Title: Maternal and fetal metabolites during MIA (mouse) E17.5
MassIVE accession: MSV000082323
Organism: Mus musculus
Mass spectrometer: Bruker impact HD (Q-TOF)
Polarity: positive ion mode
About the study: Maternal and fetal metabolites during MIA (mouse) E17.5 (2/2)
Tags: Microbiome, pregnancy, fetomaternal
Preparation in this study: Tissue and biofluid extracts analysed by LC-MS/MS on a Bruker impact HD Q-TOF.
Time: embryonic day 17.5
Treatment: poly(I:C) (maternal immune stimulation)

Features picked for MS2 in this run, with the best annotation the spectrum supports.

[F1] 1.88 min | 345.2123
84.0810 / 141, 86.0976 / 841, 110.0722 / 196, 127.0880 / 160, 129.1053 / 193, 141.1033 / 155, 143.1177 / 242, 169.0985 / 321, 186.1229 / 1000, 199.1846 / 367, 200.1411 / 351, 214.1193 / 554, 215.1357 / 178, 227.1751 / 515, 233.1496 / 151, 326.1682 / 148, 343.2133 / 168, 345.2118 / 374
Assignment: C15H29N4O5+; most likely C15H28N4O5 as [M+H]+. No structure assigned.
Assigned peaks: 84.0810: C5H10N+; 86.0976: C5H12N+; 110.0722: C5H8N3+; 127.0880: C6H11N2O+; 141.1033: C7H13N2O+; 143.1177: C7H15N2O+; 169.0985: C8H13N2O2+; 186.1229: C8H16N3O2+; 214.1193: C9H16N3O3+; 227.1751: C12H23N2O2+; 233.1496: C10H21N2O4+; 345.2118: C15H29N4O5+ (precursor)
Candidates for C15H28N4O5 [M+H]+, with the chance of each: Asn-Val-Ile, CCC(C)C(NC(=O)C(NC(=O)C(N)CC(N)=O)C(C)C)C(=O)O (7%); Asn-Val-Leu, CC(C)CC(NC(=O)C(NC(=O)C(N)CC(N)=O)C(C)C)C(=O)O (5%); Asn-Ile-Val, CCC(C)C(NC(=O)C(N)CC(N)=O)C(=O)NC(C(=O)O)C(C)C (3%); something else (85%)

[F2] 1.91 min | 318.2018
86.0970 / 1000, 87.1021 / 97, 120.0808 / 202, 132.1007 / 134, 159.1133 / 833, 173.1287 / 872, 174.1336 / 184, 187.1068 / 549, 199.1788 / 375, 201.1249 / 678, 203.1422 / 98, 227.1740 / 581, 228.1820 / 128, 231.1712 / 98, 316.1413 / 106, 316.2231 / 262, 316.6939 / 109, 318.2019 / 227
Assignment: C14H28N3O5+; most likely C14H27N3O5 as [M+H]+. No structure assigned. Likely class: Carboxylic acids and derivatives.
Assigned peaks: 86.0970: C5H12N+; 120.0808: C8H10N+; 159.1133: C7H15N2O2+; 173.1287: C8H17N2O2+; 187.1068: C8H15N2O3+; 201.1249: C9H17N2O3+; 227.1740: C12H23N2O2+; 231.1712: C11H23N2O3+; 318.2019: C14H28N3O5+ (precursor)

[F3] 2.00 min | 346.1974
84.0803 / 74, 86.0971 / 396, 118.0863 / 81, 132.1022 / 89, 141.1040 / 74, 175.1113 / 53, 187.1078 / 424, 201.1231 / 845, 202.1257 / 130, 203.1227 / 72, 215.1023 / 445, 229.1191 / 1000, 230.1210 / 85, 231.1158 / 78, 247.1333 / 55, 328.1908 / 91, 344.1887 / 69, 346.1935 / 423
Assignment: C15H28N3O6+; most likely C15H27N3O6 as [M+H]+. No structure assigned.
Assigned peaks: 84.0803: C5H10N+; 86.0971: C5H12N+; 118.0863: C5H12NO2+; 132.1022: C6H14NO2+; 175.1113: C12H15O+; 187.1078: C8H15N2O3+; 201.1231: C9H17N2O3+; 215.1023: C9H15N2O4+; 229.1191: C10H17N2O4+

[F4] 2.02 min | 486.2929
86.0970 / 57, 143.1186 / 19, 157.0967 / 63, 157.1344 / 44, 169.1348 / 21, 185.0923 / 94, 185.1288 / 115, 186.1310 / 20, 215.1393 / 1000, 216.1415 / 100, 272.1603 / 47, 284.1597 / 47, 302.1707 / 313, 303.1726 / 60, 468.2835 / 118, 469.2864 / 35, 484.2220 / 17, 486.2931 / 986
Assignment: C22H40N5O7+; most likely C22H39N5O7 as [M+H]+. No structure assigned. Likely class: Polypeptides.
Assigned peaks: 86.0970: C5H12N+; 157.0967: C7H13N2O2+; 157.1344: C8H17N2O+; 185.0923: C8H13N2O3+; 185.1288: C9H17N2O2+; 215.1393: C10H19N2O3+; 272.1603: C12H22N3O4+; 284.1597: C13H22N3O4+; 302.1707: C13H24N3O5+; 468.2835: C22H38N5O6+; 486.2931: C22H40N5O7+ (precursor)
Candidates for C22H39N5O7 [M+H]+, with the chance of each: CC(C)CC(N)C(=O)NC(C)C(=O)NC(CO)C(=O)N1CCCC1C(=O)NC(C(=O)O)C(C)C (in silico) (9%); CC(C)CC(NC(=O)C(C)N)C(=O)NC(CO)C(=O)N1CCCC1C(=O)NC(C(=O)O)C(C)C (in silico) (3%); something else (88%)

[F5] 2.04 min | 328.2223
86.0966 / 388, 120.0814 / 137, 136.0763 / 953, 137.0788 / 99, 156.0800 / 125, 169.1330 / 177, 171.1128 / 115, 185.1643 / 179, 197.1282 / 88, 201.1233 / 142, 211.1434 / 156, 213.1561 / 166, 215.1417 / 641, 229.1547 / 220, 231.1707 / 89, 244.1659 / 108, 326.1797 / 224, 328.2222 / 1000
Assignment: C16H30N3O4+; most likely C16H29N3O4 as [M+H]+. No structure assigned.
Assigned peaks: 86.0966: C5H12N+; 120.0814: C8H10N+; 136.0763: C8H10NO+; 156.0800: C11H10N+; 169.1330: C9H17N2O+; 171.1128: C8H15N2O2+; 185.1643: C10H21N2O+; 197.1282: C10H17N2O2+; 201.1233: C9H17N2O3+; 211.1434: C11H19N2O2+; 229.1547: C11H21N2O3+; 231.1707: C11H23N2O3+; 244.1659: C11H22N3O3+; 328.2222: C16H30N3O4+ (precursor)
Candidates for C16H29N3O4 [M+H]+, with the chance of each: Ile-Pro-Val, CCC(C)C(N)C(=O)N1CCCC1C(=O)NC(C(=O)O)C(C)C (13%); Leu-Pro-Val, CC(C)CC(N)C(=O)N1CCCC1C(=O)NC(C(=O)O)C(C)C (6%); Leu-Val-Pro, CC(C)CC(N)C(=O)NC(C(=O)N1CCCC1C(=O)O)C(C)C (3%); something else (78%)

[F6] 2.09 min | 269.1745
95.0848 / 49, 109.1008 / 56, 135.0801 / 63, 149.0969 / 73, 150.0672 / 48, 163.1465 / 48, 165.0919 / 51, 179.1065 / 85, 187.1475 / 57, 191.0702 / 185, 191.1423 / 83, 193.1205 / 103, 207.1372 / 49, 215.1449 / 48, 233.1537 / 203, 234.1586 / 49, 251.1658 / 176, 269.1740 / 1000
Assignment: C15H25O4+; most likely C15H24O4 as [M+H]+. No structure assigned.
Assigned peaks: 95.0848: C7H11+; 109.1008: C8H13+; 135.0801: C9H11O+; 149.0969: C10H13O+; 165.0919: C10H13O2+; 179.1065: C11H15O2+; 187.1475: C14H19+; 191.1423: C13H19O+; 207.1372: C13H19O2+; 215.1449: C15H19O+; 233.1537: C15H21O2+; 251.1658: C15H23O3+; 269.1740: C15H25O4+ (precursor)

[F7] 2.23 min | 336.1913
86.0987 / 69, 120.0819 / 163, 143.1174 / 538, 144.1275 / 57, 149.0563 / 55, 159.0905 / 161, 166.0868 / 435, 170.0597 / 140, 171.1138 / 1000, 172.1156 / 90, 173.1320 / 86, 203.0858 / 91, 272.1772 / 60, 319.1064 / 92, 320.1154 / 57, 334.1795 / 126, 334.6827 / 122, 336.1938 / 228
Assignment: C17H26N3O4+; most likely C17H25N3O4 as [M+H]+. No structure assigned.
Assigned peaks: 120.0819: C8H10N+; 143.1174: C7H15N2O+; 149.0563: C4H9N2O4+; 159.0905: C10H11N2+; 166.0868: C9H12NO2+; 170.0597: C11H8NO+; 171.1138: C8H15N2O2+; 173.1320: C13H17+; 203.0858: C16H11+; 272.1772: C16H22N3O+; 336.1938: C17H26N3O4+ (precursor)
Candidates for C17H25N3O4 [M+H]+, with the chance of each: Gly-Leu-Phe, CC(C)CC(NC(=O)CN)C(=O)NC(Cc1ccccc1)C(=O)O (12%); Leu-Gly-Phe, CC(C)CC(N)C(=O)NCC(=O)NC(Cc1ccccc1)C(=O)O (4%); Ala-Val-Phe, CC(N)C(=O)NC(C(=O)NC(Cc1ccccc1)C(=O)O)C(C)C (4%); something else (80%)

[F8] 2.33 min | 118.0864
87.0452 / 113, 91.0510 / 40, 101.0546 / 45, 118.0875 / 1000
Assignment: The ion is C5H12NO2+.
Assigned peaks: 87.0452: C4H7O2+; 118.0875: C5H12NO2+ (precursor)

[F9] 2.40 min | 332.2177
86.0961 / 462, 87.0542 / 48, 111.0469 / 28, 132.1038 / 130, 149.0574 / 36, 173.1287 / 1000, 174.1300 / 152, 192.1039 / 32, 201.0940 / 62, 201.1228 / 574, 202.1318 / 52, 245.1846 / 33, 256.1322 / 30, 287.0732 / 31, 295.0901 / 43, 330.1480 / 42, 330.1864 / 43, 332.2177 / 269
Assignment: C15H30N3O5+; most likely C15H29N3O5 as [M+H]+. No structure assigned. Likely class: Carboxylic acids and derivatives.
Assigned peaks: 86.0961: C5H12N+; 87.0542: C3H7N2O+; 173.1287: C8H17N2O2+; 201.1228: C9H17N2O3+; 332.2177: C15H30N3O5+ (precursor)
Candidates for C15H29N3O5 [M+H]+, with the chance of each: Ser-Leu-Leu, CC(C)CC(NC(=O)C(CC(C)C)NC(=O)C(N)CO)C(=O)O (23%); Ser-Leu-Ile, CCC(C)C(NC(=O)C(CC(C)C)NC(=O)C(N)CO)C(=O)O (9%); Ser-Ile-Leu, CCC(C)C(NC(=O)C(N)CO)C(=O)NC(CC(C)C)C(=O)O (7%); Ser-Ile-Ile, CCC(C)C(NC(=O)C(NC(=O)C(N)CO)C(C)CC)C(=O)O (5%); something else (56%)

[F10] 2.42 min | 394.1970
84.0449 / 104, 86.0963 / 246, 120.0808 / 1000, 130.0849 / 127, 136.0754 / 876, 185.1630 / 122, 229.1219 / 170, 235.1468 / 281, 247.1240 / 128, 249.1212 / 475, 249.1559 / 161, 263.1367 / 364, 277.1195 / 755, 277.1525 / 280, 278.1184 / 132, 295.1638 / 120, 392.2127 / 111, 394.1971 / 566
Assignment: C19H28N3O6+; most likely C19H27N3O6 as [M+H]+. No structure assigned.
Assigned peaks: 84.0449: C4H6NO+; 86.0963: C5H12N+; 120.0808: C8H10N+; 136.0754: C8H10NO+; 229.1219: C15H17O2+; 235.1468: C18H19+; 247.1240: C17H15N2+; 277.1195: C14H17N2O4+; 278.1184: C18H16NO2+; 295.1638: C15H23N2O4+; 394.1971: C19H28N3O6+ (precursor)

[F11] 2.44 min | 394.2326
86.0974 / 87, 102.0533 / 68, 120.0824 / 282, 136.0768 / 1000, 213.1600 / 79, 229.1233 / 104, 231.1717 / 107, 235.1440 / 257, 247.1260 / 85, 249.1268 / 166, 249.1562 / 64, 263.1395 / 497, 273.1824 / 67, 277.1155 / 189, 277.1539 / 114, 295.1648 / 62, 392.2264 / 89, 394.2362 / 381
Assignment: C20H32N3O5+; most likely C20H31N3O5 as [M+H]+. No structure assigned.
Assigned peaks: 86.0974: C5H12N+; 136.0768: C8H10NO+; 213.1600: C11H21N2O2+; 229.1233: C15H17O2+; 231.1717: C11H23N2O3+; 235.1440: C13H19N2O2+; 249.1268: C18H17O+; 263.1395: C14H19N2O3+; 273.1824: C13H25N2O4+; 277.1539: C15H21N2O3+; 295.1648: C15H23N2O4+; 394.2362: C20H32N3O5+ (precursor)

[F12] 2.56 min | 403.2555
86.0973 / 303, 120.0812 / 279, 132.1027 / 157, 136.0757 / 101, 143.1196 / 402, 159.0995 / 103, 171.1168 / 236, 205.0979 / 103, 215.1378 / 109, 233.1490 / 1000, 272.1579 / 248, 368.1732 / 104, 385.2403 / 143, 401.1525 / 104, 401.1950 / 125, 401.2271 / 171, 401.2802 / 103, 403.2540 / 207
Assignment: C18H35N4O6+; most likely C18H34N4O6 as [M+H]+. No structure assigned.
Assigned peaks: 86.0973: C5H12N+; 120.0812: C8H10N+; 132.1027: C6H14NO2+; 136.0757: C8H10NO+; 171.1168: C13H15+; 205.0979: C11H13N2O2+; 215.1378: C10H19N2O3+; 233.1490: C10H21N2O4+; 403.2540: C18H35N4O6+ (precursor)

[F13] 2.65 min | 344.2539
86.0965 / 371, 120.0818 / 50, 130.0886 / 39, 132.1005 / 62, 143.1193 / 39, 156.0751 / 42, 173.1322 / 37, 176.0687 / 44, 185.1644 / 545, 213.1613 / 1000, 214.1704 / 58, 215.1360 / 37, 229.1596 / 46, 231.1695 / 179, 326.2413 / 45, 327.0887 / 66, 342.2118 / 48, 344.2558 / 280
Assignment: C17H34N3O4+; most likely C17H33N3O4 as [M+H]+. No structure assigned. Likely class: Polypeptides.
Assigned peaks: 86.0965: C5H12N+; 120.0818: C8H10N+; 185.1644: C10H21N2O+; 213.1613: C11H21N2O2+; 229.1596: C16H21O+; 231.1695: C11H23N2O3+; 344.2558: C17H34N3O4+ (precursor)

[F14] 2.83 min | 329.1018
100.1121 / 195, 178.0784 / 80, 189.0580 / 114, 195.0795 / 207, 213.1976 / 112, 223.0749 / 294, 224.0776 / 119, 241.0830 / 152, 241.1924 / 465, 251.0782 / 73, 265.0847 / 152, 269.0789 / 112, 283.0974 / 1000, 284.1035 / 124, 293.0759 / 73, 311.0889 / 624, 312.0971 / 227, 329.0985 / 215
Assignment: C18H17O6+; most likely C18H16O6 as [M+H]+. No structure assigned.
Assigned peaks: 195.0795: C14H11O+; 223.0749: C15H11O2+; 265.0847: C17H13O3+; 269.0789: C16H13O4+; 283.0974: C17H15O4+; 329.0985: C18H17O6+ (precursor)

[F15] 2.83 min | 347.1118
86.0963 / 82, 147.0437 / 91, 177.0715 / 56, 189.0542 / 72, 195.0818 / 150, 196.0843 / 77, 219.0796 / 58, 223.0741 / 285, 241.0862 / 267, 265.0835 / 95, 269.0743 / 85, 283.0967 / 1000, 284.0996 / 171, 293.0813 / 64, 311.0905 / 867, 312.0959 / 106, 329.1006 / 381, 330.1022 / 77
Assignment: C18H19O7+; most likely C18H18O7 as [M+H]+. No structure assigned.
Assigned peaks: 147.0437: C9H7O2+; 177.0715: C14H9+; 189.0542: C11H9O3+; 195.0818: C14H11O+; 219.0796: C16H11O+; 223.0741: C15H11O2+; 241.0862: C15H13O3+; 283.0967: C17H15O4+; 293.0813: C18H13O4+; 311.0905: C18H15O5+; 329.1006: C18H17O6+

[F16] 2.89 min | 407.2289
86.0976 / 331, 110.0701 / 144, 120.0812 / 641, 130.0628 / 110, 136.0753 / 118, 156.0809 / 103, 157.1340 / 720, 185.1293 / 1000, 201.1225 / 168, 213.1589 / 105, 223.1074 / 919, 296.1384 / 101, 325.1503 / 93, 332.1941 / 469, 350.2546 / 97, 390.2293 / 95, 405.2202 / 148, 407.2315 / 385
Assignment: C20H31N4O5+; most likely C20H30N4O5 as [M+H]+. No structure assigned. Likely class: Polypeptides.
Assigned peaks: 86.0976: C5H12N+; 110.0701: C5H8N3+; 120.0812: C8H10N+; 136.0753: C8H10NO+; 156.0809: C11H10N+; 157.1340: C8H17N2O+; 185.1293: C9H17N2O2+; 201.1225: C9H17N2O3+; 213.1589: C11H21N2O2+; 223.1074: C11H15N2O3+; 296.1384: C17H18N3O2+; 325.1503: C14H21N4O5+; 407.2315: C20H31N4O5+ (precursor)
Candidates for C20H30N4O5 [M+H]+, with the chance of each: CC(C)CC(NC(=O)C(C)N)C(=O)NC(Cc1ccccc1)C(=O)NCC(=O)O (in silico) (15%); CCC(C)C(NC(=O)C(C)N)C(=O)NC(Cc1ccccc1)C(=O)NCC(=O)O (in silico) (5%); something else (80%)

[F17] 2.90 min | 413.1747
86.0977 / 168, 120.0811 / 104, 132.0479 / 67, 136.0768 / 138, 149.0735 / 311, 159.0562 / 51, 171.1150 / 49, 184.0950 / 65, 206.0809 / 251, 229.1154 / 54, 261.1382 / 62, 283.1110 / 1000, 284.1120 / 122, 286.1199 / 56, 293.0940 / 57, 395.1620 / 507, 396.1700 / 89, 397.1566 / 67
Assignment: C19H29N2O6S+; most likely C19H28N2O6S as [M+H]+. No structure assigned.
Assigned peaks: 86.0977: C5H12N+; 120.0811: C8H10N+; 132.0479: C5H10NOS+; 136.0768: C8H10NO+; 149.0735: C5H13N2OS+; 159.0562: C9H7N2O+; 206.0809: C11H12NO3+; 261.1382: C18H17N2+; 283.1110: C13H19N2O3S+; 293.0940: C14H17N2O3S+; 395.1620: C19H27N2O5S+
Candidates for C19H28N2O6S [M+H]+, with the chance of each: CC(C)(CO)C(O)C(=O)NCCC(=O)NCCSC(=O)Cc1ccc(O)cc1 (in silico) (19%); something else (81%)

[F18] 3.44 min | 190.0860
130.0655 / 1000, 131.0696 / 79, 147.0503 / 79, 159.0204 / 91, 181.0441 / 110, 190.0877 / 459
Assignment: C11H12NO2+; most likely C11H11NO2 as [M+H]+. No structure assigned.
Assigned peaks: 130.0655: C9H8N+; 190.0877: C11H12NO2+ (precursor)

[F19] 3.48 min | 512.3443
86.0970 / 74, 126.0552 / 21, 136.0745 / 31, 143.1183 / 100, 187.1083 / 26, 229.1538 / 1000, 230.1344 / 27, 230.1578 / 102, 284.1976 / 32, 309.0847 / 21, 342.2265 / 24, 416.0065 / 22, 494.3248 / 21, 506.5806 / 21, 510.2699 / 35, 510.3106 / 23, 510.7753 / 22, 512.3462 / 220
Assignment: C25H46N5O6+; most likely C25H45N5O6 as [M+H]+. No structure assigned.
Assigned peaks: 86.0970: C5H12N+; 143.1183: C7H15N2O+; 229.1538: C11H21N2O3+; 512.3462: C25H46N5O6+ (precursor)

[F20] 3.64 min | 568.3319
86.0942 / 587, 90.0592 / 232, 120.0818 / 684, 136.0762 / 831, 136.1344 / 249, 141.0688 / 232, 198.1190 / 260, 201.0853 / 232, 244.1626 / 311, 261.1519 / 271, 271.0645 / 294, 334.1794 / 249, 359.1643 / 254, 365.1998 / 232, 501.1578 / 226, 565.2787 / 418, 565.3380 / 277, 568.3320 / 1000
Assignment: Unassigned.

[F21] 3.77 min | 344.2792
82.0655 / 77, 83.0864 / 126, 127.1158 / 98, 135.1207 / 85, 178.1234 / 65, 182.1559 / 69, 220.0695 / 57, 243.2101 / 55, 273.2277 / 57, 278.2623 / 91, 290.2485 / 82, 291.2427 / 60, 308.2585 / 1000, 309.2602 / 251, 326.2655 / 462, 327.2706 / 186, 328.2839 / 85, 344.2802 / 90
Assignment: The ion is C19H38NO4+.
Assigned peaks: 82.0655: C5H8N+; 83.0864: C6H11+; 178.1234: C11H16NO+; 243.2101: C18H27+; 290.2485: C19H32NO+; 308.2585: C19H34NO2+; 344.2802: C19H38NO4+ (precursor)

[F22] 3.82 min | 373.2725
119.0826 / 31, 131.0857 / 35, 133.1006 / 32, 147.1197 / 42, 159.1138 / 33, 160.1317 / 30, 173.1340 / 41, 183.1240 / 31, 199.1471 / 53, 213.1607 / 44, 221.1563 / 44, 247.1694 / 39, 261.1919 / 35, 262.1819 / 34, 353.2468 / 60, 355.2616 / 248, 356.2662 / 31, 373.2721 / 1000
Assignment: The ion is C24H37O3+. Likely class: Steroids and steroid derivatives.
Assigned peaks: 131.0857: C10H11+; 133.1006: C10H13+; 173.1340: C13H17+; 199.1471: C15H19+; 247.1694: C16H23O2+; 355.2616: C24H35O2+; 373.2721: C24H37O3+ (precursor)

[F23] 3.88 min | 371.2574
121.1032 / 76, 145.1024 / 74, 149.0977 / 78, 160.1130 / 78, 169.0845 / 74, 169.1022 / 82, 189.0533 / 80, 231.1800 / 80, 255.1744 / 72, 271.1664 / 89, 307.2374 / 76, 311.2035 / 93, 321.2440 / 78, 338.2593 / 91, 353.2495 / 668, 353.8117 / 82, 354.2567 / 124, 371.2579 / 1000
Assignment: The ion is C24H35O3+.
Assigned peaks: 145.1024: C11H13+; 169.1022: C13H13+; 189.0533: C11H9O3+; 255.1744: C18H23O+; 311.2035: C21H27O2+; 321.2440: C20H33O3+; 353.2495: C24H33O2+; 371.2579: C24H35O3+ (precursor)

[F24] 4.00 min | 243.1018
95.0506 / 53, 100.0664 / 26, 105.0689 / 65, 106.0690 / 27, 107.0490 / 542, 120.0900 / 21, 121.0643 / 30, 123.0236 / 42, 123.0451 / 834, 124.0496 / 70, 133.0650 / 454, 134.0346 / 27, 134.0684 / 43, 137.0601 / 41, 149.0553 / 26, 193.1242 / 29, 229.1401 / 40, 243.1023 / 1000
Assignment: Equol, C15H14O3, [M+H]+, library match (level 2). SMILES Oc1ccc(C2COc3cc(O)ccc3C2)cc1. Belongs to Phenylpropanoids and polyketides > Isoflavonoids.
Assigned peaks: 105.0689: C8H9+; 107.0490: C7H7O+ hydroxybenzyl; 121.0643: C8H9O+; 123.0451: C7H7O2+; 133.0650: C9H9O+; 137.0601: C8H9O2+; 243.1023: C15H15O3+ (precursor)

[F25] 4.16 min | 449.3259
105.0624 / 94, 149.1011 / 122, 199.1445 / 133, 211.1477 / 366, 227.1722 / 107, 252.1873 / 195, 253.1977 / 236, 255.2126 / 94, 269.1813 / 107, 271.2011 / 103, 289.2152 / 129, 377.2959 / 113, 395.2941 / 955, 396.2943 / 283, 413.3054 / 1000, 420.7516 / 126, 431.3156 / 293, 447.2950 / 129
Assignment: The ion is C27H45O5+.
Assigned peaks: 211.1477: C16H19+; 255.2126: C19H27+; 289.2152: C19H29O2+; 395.2941: C27H39O2+; 413.3054: C27H41O3+; 431.3156: C27H43O4+

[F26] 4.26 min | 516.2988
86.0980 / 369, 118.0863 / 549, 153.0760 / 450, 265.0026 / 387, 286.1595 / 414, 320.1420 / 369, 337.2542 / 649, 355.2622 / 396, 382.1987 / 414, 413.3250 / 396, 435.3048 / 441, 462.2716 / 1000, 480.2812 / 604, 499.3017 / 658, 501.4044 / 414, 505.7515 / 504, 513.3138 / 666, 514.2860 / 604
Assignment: The ion is C26H46NO7S+. Likely class: Steroids and steroid derivatives.
Assigned peaks: 118.0863: C5H12NO2+; 153.0760: C5H13O5+; 355.2622: C24H35O2+; 413.3250: C24H45O5+; 462.2716: C26H40NO4S+; 480.2812: C26H42NO5S+

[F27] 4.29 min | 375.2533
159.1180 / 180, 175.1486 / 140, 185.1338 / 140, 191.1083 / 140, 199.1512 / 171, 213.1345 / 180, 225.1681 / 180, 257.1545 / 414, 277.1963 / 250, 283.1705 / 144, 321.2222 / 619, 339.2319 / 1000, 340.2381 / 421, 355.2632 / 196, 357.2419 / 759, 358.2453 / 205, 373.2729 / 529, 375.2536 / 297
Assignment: The ion is C23H35O4+. Likely class: Steroids and steroid derivatives.
Assigned peaks: 159.1180: C12H15+; 175.1486: C13H19+; 185.1338: C14H17+; 191.1083: C12H15O2+; 257.1545: C17H21O2+; 277.1963: C21H25+; 321.2222: C23H29O+; 339.2319: C23H31O2+; 357.2419: C23H33O3+; 375.2536: C23H35O4+ (precursor)

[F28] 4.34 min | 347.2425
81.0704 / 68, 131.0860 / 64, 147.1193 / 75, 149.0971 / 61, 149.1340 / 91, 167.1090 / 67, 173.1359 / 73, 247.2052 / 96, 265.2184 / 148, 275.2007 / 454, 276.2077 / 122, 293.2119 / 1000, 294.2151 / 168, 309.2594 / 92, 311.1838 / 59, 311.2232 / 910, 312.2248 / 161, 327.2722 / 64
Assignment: C18H35O6+; most likely C18H34O6 as [M+H]+. No structure assigned. Likely class: Fatty Acyls.
Assigned peaks: 81.0704: C6H9+; 131.0860: C10H11+; 149.0971: C10H13O+; 149.1340: C11H17+; 247.2052: C17H27O+; 265.2184: C17H29O2+; 275.2007: C18H27O2+; 293.2119: C18H29O3+; 311.2232: C18H31O4+
Candidates for C18H34O6 [M+H]+, with the chance of each: Phloionic acid, O=C(O)CCCCCCCC(O)C(O)CCCCCCCC(=O)O (46%); 13-(2,3-dihydroxycyclopentyl)-6,7-dihydroxytridecanoic acid, O=C(O)CCCCC(O)C(O)CCCCCCC1CCC(O)C1O (3%); something else (51%)

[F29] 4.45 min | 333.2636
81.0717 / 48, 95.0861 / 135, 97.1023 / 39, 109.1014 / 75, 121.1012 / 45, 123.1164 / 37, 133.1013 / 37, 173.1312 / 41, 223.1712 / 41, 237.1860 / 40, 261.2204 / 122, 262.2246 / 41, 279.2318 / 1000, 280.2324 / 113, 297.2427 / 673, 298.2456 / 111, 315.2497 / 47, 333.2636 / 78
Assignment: C18H37O5+; most likely C18H36O5 as [M+H]+. No structure assigned. Likely class: Fatty Acyls.
Assigned peaks: 95.0861: C7H11+; 109.1014: C8H13+; 121.1012: C9H13+; 173.1312: C13H17+; 237.1860: C15H25O2+; 261.2204: C18H29O+; 279.2318: C18H31O2+; 297.2427: C18H33O3+; 333.2636: C18H37O5+ (precursor)
